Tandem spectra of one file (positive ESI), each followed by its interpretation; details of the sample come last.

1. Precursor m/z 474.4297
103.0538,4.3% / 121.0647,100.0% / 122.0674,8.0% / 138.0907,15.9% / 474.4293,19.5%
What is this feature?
Composition C31H56NO2+; not identified further. Likely class: Phenols. (p = 1.00). Elutes at 10.6 min.

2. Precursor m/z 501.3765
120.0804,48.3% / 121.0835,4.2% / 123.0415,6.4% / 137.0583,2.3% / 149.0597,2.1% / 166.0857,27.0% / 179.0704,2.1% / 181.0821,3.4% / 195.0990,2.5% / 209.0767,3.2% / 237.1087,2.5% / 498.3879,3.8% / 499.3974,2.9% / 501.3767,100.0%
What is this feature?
Not annotated. Elutes at 10.7 min.

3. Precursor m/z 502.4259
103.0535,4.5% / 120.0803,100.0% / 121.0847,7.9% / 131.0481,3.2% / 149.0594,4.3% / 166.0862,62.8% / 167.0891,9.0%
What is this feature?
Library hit: CCCCCCCCCCCCCCCCCCCCCCC(=O)NC(Cc1ccccc1)C(=O)O; C32H55NO3; [M+H]+. Chain isomers are possible. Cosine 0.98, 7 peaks. Elutes at 10.5 min.

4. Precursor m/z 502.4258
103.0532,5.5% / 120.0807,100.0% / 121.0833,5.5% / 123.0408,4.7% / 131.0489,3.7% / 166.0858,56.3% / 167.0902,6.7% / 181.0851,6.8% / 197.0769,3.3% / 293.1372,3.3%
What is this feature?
C32H55NO3, [M+H]+, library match (level 2). SMILES CCCCCCCCCCCCCCCCCCCCCCC(=O)NC(Cc1ccccc1)C(=O)O Chain isomers are possible. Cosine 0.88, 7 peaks. Elutes at 10.6 min.

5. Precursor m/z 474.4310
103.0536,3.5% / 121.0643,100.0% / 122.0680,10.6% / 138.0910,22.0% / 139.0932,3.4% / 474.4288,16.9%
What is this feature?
Composition C31H56NO2+; not identified further. (p = 1.00). Elutes at 10.7 min.

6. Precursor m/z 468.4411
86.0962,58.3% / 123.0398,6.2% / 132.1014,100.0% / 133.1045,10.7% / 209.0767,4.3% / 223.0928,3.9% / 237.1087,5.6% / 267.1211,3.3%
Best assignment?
Ion C29H58NO3+, likely [M+H]+ of C29H57NO3; structure open. Likely class: Carboxylic acids and derivatives. (p = 0.99). Elutes at 10.6 min.
Possible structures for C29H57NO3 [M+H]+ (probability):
Leu-C23:0, CCCCCCCCCCCCCCCCCCCCCCC(=O)NC(CC(C)C)C(=O)O (in silico), p=11%
none of these, p=89%

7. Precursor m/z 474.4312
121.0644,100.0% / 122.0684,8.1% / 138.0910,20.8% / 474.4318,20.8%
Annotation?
Composition C31H56NO2+; not identified further. Likely class: Phenols. (p = 1.00). Elutes at 10.5 min.

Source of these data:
Mass spectrometer: maXis
Preparation in this study: Fatty acids chemically coupled to amines; crude mixtures analysed by LC-MS/MS on a Bruker maXis Q-ToF in positive mode, Kinetex polar C18 column, water/acetonitrile with 0.1% formic acid gradient.
Run type: standard
Material: synthetic N-acyl amide mixture from C23:0 fatty acid
Method: LC-MS/MS positive mode, maXis Q-ToF
Data set: Synthetic mixtures of acyl amides
